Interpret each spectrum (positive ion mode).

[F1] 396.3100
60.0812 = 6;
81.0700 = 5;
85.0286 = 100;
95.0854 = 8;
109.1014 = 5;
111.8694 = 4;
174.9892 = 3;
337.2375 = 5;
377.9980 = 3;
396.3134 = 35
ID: Fragments are those of a acylcarnitine. Mass fits CAR 16:2, C23H41NO4, as [M+H]+. Eluted at 367 s.
Peak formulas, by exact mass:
- 60.0812 C3H10N+
- 81.0700 C6H9+
- 85.0286 C4H5O2+
- 95.0854 C7H11+
- 109.1014 C8H13+
- 337.2375 C20H33O4+ loss of C3H9N
- 396.3134 precursor

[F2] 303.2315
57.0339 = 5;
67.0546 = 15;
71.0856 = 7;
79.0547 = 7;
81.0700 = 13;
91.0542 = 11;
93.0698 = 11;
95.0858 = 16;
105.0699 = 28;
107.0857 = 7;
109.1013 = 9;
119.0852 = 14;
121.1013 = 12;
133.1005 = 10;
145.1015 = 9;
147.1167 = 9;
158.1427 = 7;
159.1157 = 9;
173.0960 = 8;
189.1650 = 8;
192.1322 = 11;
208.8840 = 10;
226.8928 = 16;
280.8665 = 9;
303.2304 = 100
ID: Ion formula C20H31O2+; adduct and structure open. Eluted at 368 s.
Ranked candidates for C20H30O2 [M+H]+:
- Stenbolone, CC1=CC2(C)C(CCC3C2CCC2(C)C(O)CCC32)CC1=O: 9%
- CC1=CC2(C)C(CCC3C4CCC(=O)C4(C)CCC32)CC1O: 5%
- CC12CCC(=O)CC1CCC1C2CCC2(C)C1CCC21CO1: 3%
- CC12CCC(=O)CC1CCC1C3CC=CC3(CCO)CCC12: 3%
- not listed: 80%
Peak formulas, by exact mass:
- 57.0339 C3H5O+
- 67.0546 C5H7+
- 71.0856 C5H11+
- 79.0547 C6H7+
- 81.0700 C6H9+
- 91.0542 C7H7+
- 93.0698 C7H9+
- 95.0858 C7H11+
- 105.0699 C8H9+
- 107.0857 C8H11+
- 109.1013 C8H13+
- 119.0852 C9H11+
- 121.1013 C9H13+
- 133.1005 C10H13+
- 145.1015 C11H13+
- 147.1167 C11H15+
- 173.0960 C12H13O+
- 303.2304 precursor

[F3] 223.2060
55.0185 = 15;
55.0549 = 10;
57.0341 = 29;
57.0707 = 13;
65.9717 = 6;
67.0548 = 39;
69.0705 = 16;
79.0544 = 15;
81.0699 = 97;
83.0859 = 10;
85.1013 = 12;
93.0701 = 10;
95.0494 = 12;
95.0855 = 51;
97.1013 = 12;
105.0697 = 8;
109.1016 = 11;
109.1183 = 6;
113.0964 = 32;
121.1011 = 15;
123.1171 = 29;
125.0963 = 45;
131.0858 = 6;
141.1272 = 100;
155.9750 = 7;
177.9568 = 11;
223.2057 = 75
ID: Ion C15H27O+, likely [M+H]+ of C15H26O; structure open. Eluted at 369 s.
Peak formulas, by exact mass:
- 55.0185 C3H3O+
- 55.0549 C4H7+
- 57.0341 C3H5O+
- 57.0707 C4H9+
- 67.0548 C5H7+
- 69.0705 C5H9+
- 79.0544 C6H7+
- 81.0699 C6H9+
- 83.0859 C6H11+
- 85.1013 C6H13+
- 93.0701 C7H9+
- 95.0494 C6H7O+
- 95.0855 C7H11+
- 97.1013 C7H13+
- 105.0697 C8H9+
- 109.1016 C8H13+
- 113.0964 C7H13O+
- 121.1011 C9H13+
- 123.1171 C9H15+
- 125.0963 C8H13O+ loss of C7H14
- 141.1272 C9H17O+ loss of C6H10
- 223.2057 precursor

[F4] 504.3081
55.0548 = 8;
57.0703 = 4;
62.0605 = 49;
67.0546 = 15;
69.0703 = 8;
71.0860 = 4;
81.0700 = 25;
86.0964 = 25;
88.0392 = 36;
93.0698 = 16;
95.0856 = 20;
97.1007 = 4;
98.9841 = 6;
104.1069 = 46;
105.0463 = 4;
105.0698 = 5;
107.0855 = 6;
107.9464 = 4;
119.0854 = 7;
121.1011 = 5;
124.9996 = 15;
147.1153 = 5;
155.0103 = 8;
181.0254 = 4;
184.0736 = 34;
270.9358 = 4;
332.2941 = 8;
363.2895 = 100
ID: Ion formula C25H47NO7P+; adduct and structure open. Class: Glycerophospholipids. Eluted at 372 s.
Peak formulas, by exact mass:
- 55.0548 C4H7+
- 57.0703 C4H9+
- 62.0605 C2H8NO+
- 67.0546 C5H7+
- 69.0703 C5H9+
- 81.0700 C6H9+
- 86.0964 C5H12N+
- 88.0392 C3H6NO2+
- 93.0698 C7H9+
- 95.0856 C7H11+
- 97.1007 C7H13+
- 98.9841 H4O4P+
- 104.1069 C5H14NO+
- 105.0698 C8H9+
- 107.0855 C8H11+
- 119.0854 C9H11+
- 121.1011 C9H13+
- 124.9996 C2H6O4P+
- 155.0103 C3H8O5P+
- 181.0254 C5H10O5P+
- 184.0736 C5H15NO4P+
- 332.2941 C22H38NO+
- 363.2895 C23H39O3+

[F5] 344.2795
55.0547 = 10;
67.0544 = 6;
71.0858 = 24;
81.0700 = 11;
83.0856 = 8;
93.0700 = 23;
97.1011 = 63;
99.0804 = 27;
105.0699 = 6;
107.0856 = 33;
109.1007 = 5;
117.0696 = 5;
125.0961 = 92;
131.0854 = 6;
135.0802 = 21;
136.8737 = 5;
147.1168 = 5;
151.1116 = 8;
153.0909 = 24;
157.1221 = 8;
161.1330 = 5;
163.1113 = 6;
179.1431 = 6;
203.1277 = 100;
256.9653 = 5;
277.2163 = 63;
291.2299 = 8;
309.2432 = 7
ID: Ion formula C19H38NO4+; adduct and structure open. Class: Fatty Acyls. Eluted at 375 s.
Peak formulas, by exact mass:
- 55.0547 C4H7+
- 67.0544 C5H7+
- 71.0858 C5H11+
- 81.0700 C6H9+
- 83.0856 C6H11+
- 93.0700 C7H9+
- 97.1011 C7H13+
- 99.0804 C6H11O+
- 105.0699 C8H9+
- 107.0856 C8H11+
- 109.1007 C8H13+
- 117.0696 C9H9+
- 125.0961 C8H13O+
- 131.0854 C10H11+
- 135.0802 C9H11O+
- 147.1168 C11H15+
- 151.1116 C10H15O+
- 153.0909 C9H13O2+
- 157.1221 C9H17O2+
- 161.1330 C12H17+
- 163.1113 C11H15O+
- 179.1431 C12H19O+
- 203.1277 C10H19O4+
- 277.2163 C18H29O2+ loss of CH9NO2
- 309.2432 C19H33O3+ loss of H2O + NH3

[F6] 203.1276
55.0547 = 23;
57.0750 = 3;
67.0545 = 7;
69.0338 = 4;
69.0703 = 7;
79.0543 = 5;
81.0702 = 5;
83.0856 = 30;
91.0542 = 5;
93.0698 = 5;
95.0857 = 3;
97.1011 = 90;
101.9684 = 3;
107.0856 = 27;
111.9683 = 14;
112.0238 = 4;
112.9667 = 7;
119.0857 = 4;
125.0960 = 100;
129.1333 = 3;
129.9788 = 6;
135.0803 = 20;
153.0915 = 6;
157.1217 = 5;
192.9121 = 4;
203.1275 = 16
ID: Ion formula C10H19O4+; adduct and structure open. Eluted at 376 s.
Peak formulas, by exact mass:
- 55.0547 C4H7+
- 67.0545 C5H7+
- 69.0703 C5H9+
- 79.0543 C6H7+
- 81.0702 C6H9+
- 83.0856 C6H11+
- 91.0542 C7H7+
- 93.0698 C7H9+
- 97.1011 C7H13+
- 107.0856 C8H11+ loss of C2H8O4
- 119.0857 C9H11+ loss of CH8O4
- 125.0960 C8H13O+ loss of C2H6O3
- 135.0803 C9H11O+ loss of CH8O3
- 153.0915 C9H13O2+ loss of CH6O2
- 157.1217 C9H17O2+ loss of CH2O2
- 203.1275 precursor

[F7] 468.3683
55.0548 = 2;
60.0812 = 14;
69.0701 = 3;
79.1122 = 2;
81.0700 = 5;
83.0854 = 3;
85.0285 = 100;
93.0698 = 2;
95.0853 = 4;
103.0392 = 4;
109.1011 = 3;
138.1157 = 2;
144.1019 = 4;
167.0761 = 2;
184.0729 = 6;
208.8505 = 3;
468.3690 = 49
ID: Fragments are those of a acylcarnitine. Mass fits CAR 20:2;O, C27H49NO5, as [M+H]+. Eluted at 380 s.
Peak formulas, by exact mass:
- 60.0812 C3H10N+
- 81.0700 C6H9+
- 85.0285 C4H5O2+
- 95.0853 C7H11+
- 144.1019 C7H14NO2+
- 468.3690 precursor

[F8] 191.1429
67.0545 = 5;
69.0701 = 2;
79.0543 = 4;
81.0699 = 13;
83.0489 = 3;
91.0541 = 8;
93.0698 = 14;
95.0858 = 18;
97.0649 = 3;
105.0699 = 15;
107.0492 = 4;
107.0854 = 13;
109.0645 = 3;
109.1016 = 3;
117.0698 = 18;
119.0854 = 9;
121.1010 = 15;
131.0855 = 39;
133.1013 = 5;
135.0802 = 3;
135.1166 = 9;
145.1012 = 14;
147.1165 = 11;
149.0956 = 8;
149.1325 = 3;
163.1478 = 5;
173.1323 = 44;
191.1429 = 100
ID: Ion formula C13H19O+; adduct and structure open. Eluted at 382 s.
Peak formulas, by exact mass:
- 67.0545 C5H7+
- 69.0701 C5H9+
- 79.0543 C6H7+
- 81.0699 C6H9+
- 83.0489 C5H7O+
- 91.0541 C7H7+
- 93.0698 C7H9+ loss of C6H10O
- 95.0858 C7H11+ loss of C6H8O
- 97.0649 C6H9O+ loss of C7H10
- 105.0699 C8H9+ loss of C5H10O
- 107.0492 C7H7O+ loss of C6H12
- 107.0854 C8H11+ loss of C5H8O
- 109.0645 C7H9O+ loss of C6H10
- 109.1016 C8H13+ loss of C5H6O
- 117.0698 C9H9+ loss of C4H10O
- 119.0854 C9H11+ loss of C4H8O
- 121.1010 C9H13+ loss of C4H6O
- 131.0855 C10H11+ loss of C3H8O
- 133.1013 C10H13+ loss of C3H6O
- 135.0802 C9H11O+ loss of C4H8
- 135.1166 C10H15+ loss of C3H4O
- 145.1012 C11H13+ loss of C2H6O
- 147.1165 C11H15+ loss of C2H4O
- 149.0956 C10H13O+ loss of C3H6
- 149.1325 C11H17+ loss of C2H2O
- 163.1478 C12H19+ loss of CO
- 173.1323 C13H17+ loss of H2O
- 191.1429 precursor

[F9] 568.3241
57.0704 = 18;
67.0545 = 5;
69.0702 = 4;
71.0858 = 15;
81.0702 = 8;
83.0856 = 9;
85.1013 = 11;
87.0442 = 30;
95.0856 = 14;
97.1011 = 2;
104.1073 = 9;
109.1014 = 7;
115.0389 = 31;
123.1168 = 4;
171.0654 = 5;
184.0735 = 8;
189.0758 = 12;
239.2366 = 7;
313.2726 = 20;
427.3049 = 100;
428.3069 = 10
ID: Ion formula C26H51NO10P+; adduct and structure open. Class: Glycerophospholipids. Eluted at 383 s.
Peak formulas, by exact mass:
- 57.0704 C4H9+
- 67.0545 C5H7+
- 71.0858 C5H11+
- 81.0702 C6H9+
- 83.0856 C6H11+
- 85.1013 C6H13+
- 87.0442 C4H7O2+
- 95.0856 C7H11+
- 104.1073 C5H14NO+
- 109.1014 C8H13+
- 115.0389 C5H7O3+
- 171.0654 C8H11O4+
- 184.0735 C5H15NO4P+
- 189.0758 C8H13O5+
- 239.2366 C16H31O+
- 313.2726 C19H37O3+
- 427.3049 C24H43O6+

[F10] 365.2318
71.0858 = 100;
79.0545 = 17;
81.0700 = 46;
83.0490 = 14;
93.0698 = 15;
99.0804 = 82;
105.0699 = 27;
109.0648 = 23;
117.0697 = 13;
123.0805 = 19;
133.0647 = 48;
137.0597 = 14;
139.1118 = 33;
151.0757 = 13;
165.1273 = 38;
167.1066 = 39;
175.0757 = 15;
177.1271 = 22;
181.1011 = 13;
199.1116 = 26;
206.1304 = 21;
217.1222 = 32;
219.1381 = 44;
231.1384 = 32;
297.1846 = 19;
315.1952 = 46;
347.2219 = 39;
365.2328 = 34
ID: Ion formula C21H33O5+; adduct and structure open. Eluted at 383 s.
Peak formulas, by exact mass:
- 71.0858 C5H11+
- 79.0545 C6H7+
- 81.0700 C6H9+
- 83.0490 C5H7O+
- 93.0698 C7H9+
- 99.0804 C6H11O+
- 105.0699 C8H9+
- 109.0648 C7H9O+
- 117.0697 C9H9+
- 123.0805 C8H11O+
- 133.0647 C9H9O+
- 137.0597 C8H9O2+
- 139.1118 C9H15O+
- 151.0757 C9H11O2+
- 165.1273 C11H17O+
- 167.1066 C10H15O2+
- 175.0757 C11H11O2+
- 177.1271 C12H17O+
- 181.1011 C14H13+
- 199.1116 C14H15O+
- 206.1304 C13H18O2+•
- 217.1222 C14H17O2+
- 219.1381 C14H19O2+
- 231.1384 C15H19O2+
- 297.1846 C20H25O2+ loss of CH8O3
- 315.1952 C20H27O3+ loss of CH6O2
- 347.2219 C21H31O4+ loss of H2O
- 365.2328 precursor

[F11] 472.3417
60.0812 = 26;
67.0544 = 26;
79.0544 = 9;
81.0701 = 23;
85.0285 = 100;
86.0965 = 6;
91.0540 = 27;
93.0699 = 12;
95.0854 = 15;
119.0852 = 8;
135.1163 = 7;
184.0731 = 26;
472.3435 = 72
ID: Ion formula C29H46NO4+; adduct and structure open. Class: Fatty Acyls. Eluted at 384 s.
Peak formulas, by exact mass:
- 60.0812 C3H10N+
- 67.0544 C5H7+
- 79.0544 C6H7+
- 81.0701 C6H9+
- 85.0285 C4H5O2+
- 86.0965 C5H12N+
- 91.0540 C7H7+
- 93.0699 C7H9+
- 95.0854 C7H11+
- 119.0852 C9H11+
- 135.1163 C10H15+
- 184.0731 C9H12O4+•
- 472.3435 precursor

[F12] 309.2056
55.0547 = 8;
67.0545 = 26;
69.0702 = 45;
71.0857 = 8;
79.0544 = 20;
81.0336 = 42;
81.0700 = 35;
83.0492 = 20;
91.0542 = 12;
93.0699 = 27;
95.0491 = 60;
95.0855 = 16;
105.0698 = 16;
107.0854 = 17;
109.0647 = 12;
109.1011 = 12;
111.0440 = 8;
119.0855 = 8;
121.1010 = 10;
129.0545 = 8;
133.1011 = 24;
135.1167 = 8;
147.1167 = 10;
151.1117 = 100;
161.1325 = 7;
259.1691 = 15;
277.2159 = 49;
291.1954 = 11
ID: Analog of FA 18:3;O; mass difference +13.9793, +O -H2. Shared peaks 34, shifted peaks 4. That gives C18H28O4 ([M+H]+). Most simply CH2 oxidized to a carbonyl, position undetermined. The scaffold is a hypothesis. Eluted at 388 s.
Peak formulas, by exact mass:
- 55.0547 C4H7+
- 67.0545 C5H7+
- 69.0702 C5H9+
- 71.0857 C5H11+
- 79.0544 C6H7+
- 81.0336 C5H5O+
- 81.0700 C6H9+
- 83.0492 C5H7O+
- 91.0542 C7H7+
- 93.0699 C7H9+
- 95.0491 C6H7O+
- 95.0855 C7H11+
- 105.0698 C8H9+
- 107.0854 C8H11+
- 109.0647 C7H9O+
- 109.1011 C8H13+
- 111.0440 C6H7O2+
- 119.0855 C9H11+
- 121.1010 C9H13+
- 133.1011 C10H13+
- 135.1167 C10H15+
- 147.1167 C11H15+
- 151.1117 C10H15O+
- 161.1325 C12H17+
- 291.1954 C18H27O3+ loss of H2O

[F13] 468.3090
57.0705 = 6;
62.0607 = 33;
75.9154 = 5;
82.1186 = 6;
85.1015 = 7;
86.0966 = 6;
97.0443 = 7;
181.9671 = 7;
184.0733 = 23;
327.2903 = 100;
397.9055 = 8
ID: Ion formula C22H47NO7P+; adduct and structure open. Eluted at 389 s.
Peak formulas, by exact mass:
- 57.0705 C4H9+
- 62.0607 C2H8NO+
- 85.1015 C6H13+
- 86.0966 C5H12N+
- 184.0733 C5H15NO4P+
- 327.2903 C20H39O3+

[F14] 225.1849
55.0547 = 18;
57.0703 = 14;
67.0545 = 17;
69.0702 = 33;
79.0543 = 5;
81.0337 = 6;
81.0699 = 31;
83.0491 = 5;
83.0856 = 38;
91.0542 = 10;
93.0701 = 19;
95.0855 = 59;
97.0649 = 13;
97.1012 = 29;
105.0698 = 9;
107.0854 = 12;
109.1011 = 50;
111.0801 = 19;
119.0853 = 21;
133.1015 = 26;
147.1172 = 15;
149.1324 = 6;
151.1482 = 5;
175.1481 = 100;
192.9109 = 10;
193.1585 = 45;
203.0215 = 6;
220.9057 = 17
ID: Ion formula C14H25O2+; adduct and structure open. Class: Fatty Acyls. Eluted at 390 s.
Peak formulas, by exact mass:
- 55.0547 C4H7+
- 57.0703 C4H9+
- 67.0545 C5H7+
- 69.0702 C5H9+
- 79.0543 C6H7+
- 81.0337 C5H5O+
- 81.0699 C6H9+
- 83.0491 C5H7O+
- 83.0856 C6H11+
- 91.0542 C7H7+
- 93.0701 C7H9+
- 95.0855 C7H11+
- 97.0649 C6H9O+
- 97.1012 C7H13+
- 105.0698 C8H9+
- 107.0854 C8H11+
- 109.1011 C8H13+
- 111.0801 C7H11O+
- 119.0853 C9H11+
- 147.1172 C11H15+ loss of C3H10O2
- 149.1324 C11H17+ loss of C3H8O2
- 151.1482 C11H19+ loss of C3H6O2
- 175.1481 C13H19+ loss of CH6O2
- 193.1585 C13H21O+ loss of CH4O

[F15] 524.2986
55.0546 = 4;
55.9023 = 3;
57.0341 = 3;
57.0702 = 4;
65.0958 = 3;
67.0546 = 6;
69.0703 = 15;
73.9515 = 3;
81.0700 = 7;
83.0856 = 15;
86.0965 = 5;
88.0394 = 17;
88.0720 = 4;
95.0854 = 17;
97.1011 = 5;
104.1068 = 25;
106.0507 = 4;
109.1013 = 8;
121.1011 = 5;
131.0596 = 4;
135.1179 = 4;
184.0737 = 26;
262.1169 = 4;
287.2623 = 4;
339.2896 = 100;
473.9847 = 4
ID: [M+H]+ of LPS 18:1, C24H46NO9P. Eluted at 391 s.
Peak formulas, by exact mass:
- 55.0546 C4H7+
- 67.0546 C5H7+
- 69.0703 C5H9+
- 81.0700 C6H9+
- 83.0856 C6H11+
- 86.0965 C5H12N+
- 88.0394 C3H6NO2+
- 95.0854 C7H11+
- 97.1011 C7H13+
- 104.1068 C5H14NO+
- 106.0507 C3H8NO3+
- 109.1013 C8H13+
- 121.1011 C9H13+
- 184.0737 C5H15NO4P+
- 339.2896 C21H39O3+

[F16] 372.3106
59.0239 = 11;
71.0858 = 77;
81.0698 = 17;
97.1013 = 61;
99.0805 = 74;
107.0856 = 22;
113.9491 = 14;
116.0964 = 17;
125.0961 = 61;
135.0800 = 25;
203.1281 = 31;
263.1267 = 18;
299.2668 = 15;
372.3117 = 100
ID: Ion formula C21H42NO4+; adduct and structure open. Class: Fatty Acyls. Eluted at 393 s.
Peak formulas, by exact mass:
- 71.0858 C5H11+
- 81.0698 C6H9+
- 97.1013 C7H13+
- 99.0805 C6H11O+
- 107.0856 C8H11+
- 125.0961 C8H13O+
- 135.0800 C9H11O+
- 203.1281 C10H19O4+
- 372.3117 precursor

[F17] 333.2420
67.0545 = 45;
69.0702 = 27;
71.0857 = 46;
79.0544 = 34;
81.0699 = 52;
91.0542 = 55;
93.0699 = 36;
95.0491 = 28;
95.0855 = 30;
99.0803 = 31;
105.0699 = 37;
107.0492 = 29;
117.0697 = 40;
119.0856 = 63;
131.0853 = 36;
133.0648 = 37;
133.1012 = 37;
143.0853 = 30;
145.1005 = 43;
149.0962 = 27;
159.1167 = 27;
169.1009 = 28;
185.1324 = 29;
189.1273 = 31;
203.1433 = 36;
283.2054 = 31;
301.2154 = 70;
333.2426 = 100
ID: Ion formula C21H33O3+; adduct and structure open. Eluted at 393 s.
Peak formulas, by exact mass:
- 67.0545 C5H7+
- 69.0702 C5H9+
- 71.0857 C5H11+
- 79.0544 C6H7+
- 81.0699 C6H9+
- 91.0542 C7H7+
- 93.0699 C7H9+
- 95.0491 C6H7O+
- 95.0855 C7H11+
- 99.0803 C6H11O+
- 105.0699 C8H9+
- 107.0492 C7H7O+
- 117.0697 C9H9+
- 119.0856 C9H11+
- 131.0853 C10H11+
- 133.0648 C9H9O+
- 133.1012 C10H13+
- 143.0853 C11H11+
- 145.1005 C11H13+
- 149.0962 C10H13O+
- 159.1167 C12H15+
- 169.1009 C13H13+
- 185.1324 C14H17+
- 189.1273 C13H17O+
- 203.1433 C14H19O+
- 283.2054 C20H27O+ loss of CH6O2
- 301.2154 C20H29O2+ loss of CH4O
- 333.2426 precursor

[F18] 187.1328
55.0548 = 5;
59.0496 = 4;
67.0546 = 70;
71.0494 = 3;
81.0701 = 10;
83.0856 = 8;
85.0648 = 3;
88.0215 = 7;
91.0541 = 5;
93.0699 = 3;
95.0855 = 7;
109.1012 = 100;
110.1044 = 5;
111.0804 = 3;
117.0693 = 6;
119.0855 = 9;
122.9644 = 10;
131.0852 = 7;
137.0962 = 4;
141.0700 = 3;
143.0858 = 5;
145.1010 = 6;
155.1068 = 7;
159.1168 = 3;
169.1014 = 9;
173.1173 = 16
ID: Ion C10H19O3+, likely [M+H]+ of C10H18O3; structure open. Eluted at 395 s.
Ranked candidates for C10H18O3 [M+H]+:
- Methyl 9-oxononanoate, COC(=O)CCCCCCCC=O: 18%
- not listed: 82%
Peak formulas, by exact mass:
- 55.0548 C4H7+
- 59.0496 C3H7O+
- 67.0546 C5H7+
- 81.0701 C6H9+
- 83.0856 C6H11+
- 91.0541 C7H7+ loss of C3H12O3
- 95.0855 C7H11+ loss of C3H8O3
- 109.1012 C8H13+ loss of C2H6O3
- 117.0693 C9H9+ loss of CH10O3
- 119.0855 C9H11+ loss of CH8O3
- 137.0962 C9H13O+ loss of CH6O2
- 155.1068 C9H15O2+ loss of CH4O
- 173.1173 C9H17O3+ loss of CH2

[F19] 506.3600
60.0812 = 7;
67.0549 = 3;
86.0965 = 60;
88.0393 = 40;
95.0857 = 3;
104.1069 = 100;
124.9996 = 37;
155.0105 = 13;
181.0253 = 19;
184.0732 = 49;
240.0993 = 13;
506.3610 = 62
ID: Ion C26H53NO6P+, likely [M+H]+ of C26H52NO6P; structure open. Class: Glycerophospholipids. Eluted at 395 s.
Peak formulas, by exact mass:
- 60.0812 C3H10N+
- 86.0965 C5H12N+
- 88.0393 C3H6NO2+
- 104.1069 C5H14NO+
- 124.9996 C2H6O4P+
- 155.0105 C3H8O5P+
- 181.0253 C5H10O5P+
- 184.0732 C5H15NO4P+
- 240.0993 C8H19NO5P+
- 506.3610 precursor

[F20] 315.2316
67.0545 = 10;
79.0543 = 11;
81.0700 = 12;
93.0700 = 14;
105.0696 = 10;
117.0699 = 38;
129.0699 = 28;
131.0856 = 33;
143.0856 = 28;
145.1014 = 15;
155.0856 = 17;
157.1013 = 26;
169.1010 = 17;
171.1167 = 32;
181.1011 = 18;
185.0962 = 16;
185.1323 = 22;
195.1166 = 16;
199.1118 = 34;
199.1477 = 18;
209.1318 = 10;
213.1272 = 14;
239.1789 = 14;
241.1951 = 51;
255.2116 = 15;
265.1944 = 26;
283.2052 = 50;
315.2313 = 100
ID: Ion formula C21H31O2+; adduct and structure open. Eluted at 402 s.
Peak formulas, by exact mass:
- 67.0545 C5H7+
- 79.0543 C6H7+
- 81.0700 C6H9+
- 93.0700 C7H9+
- 105.0696 C8H9+
- 117.0699 C9H9+
- 129.0699 C10H9+
- 131.0856 C10H11+
- 143.0856 C11H11+
- 145.1014 C11H13+
- 155.0856 C12H11+
- 157.1013 C12H13+
- 169.1010 C13H13+
- 171.1167 C13H15+
- 185.0962 C13H13O+
- 185.1323 C14H17+
- 199.1118 C14H15O+
- 199.1477 C15H19+
- 213.1272 C15H17O+
- 239.1789 C18H23+ loss of C3H8O2
- 241.1951 C18H25+ loss of C3H6O2
- 255.2116 C19H27+ loss of C2H4O2
- 265.1944 C20H25+ loss of CH6O2
- 283.2052 C20H27O+ loss of CH4O
- 315.2313 precursor

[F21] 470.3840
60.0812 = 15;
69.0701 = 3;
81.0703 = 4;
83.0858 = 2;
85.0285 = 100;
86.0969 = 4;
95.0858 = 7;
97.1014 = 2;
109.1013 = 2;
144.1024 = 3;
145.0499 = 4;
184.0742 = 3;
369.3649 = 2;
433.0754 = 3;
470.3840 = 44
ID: acylcarnitine; CAR 20:1;O; C27H51NO5; [M+H]+. Eluted at 404 s.
Peak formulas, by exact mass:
- 60.0812 C3H10N+
- 85.0285 C4H5O2+
- 86.0969 C5H12N+
- 95.0858 C7H11+
- 470.3840 precursor

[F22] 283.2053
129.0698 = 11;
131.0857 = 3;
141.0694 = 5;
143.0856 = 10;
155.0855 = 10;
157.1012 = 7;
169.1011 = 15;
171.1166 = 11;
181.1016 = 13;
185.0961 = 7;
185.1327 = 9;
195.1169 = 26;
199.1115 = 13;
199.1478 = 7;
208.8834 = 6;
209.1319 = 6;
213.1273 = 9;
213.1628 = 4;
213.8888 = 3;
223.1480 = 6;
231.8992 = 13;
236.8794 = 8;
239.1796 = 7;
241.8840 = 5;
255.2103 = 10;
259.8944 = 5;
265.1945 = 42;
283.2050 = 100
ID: Ion formula C20H27O+; adduct and structure open. Eluted at 407 s.
Peak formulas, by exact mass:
- 129.0698 C10H9+
- 131.0857 C10H11+
- 141.0694 C11H9+
- 143.0856 C11H11+
- 155.0855 C12H11+
- 157.1012 C12H13+
- 169.1011 C13H13+
- 171.1166 C13H15+
- 181.1016 C14H13+
- 185.0961 C13H13O+ loss of C7H14
- 185.1327 C14H17+ loss of C6H10O
- 195.1169 C15H15+ loss of C5H12O
- 199.1115 C14H15O+ loss of C6H12
- 199.1478 C15H19+ loss of C5H8O
- 209.1319 C16H17+ loss of C4H10O
- 213.1273 C15H17O+ loss of C5H10
- 213.1628 C16H21+ loss of C4H6O
- 223.1480 C17H19+ loss of C3H8O
- 239.1796 C18H23+ loss of C2H4O
- 255.2103 C19H27+ loss of CO
- 265.1945 C20H25+ loss of H2O
- 283.2050 precursor

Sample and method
Organism: Mus musculus
MS platform: Q Exactive
Sex: female
Material: kidney
Extract: methanol-water (1:1)
Method: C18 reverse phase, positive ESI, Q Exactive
Title: ABX 3D Mouse Plates 17-21
Keywords: Antibiotics, mouse models
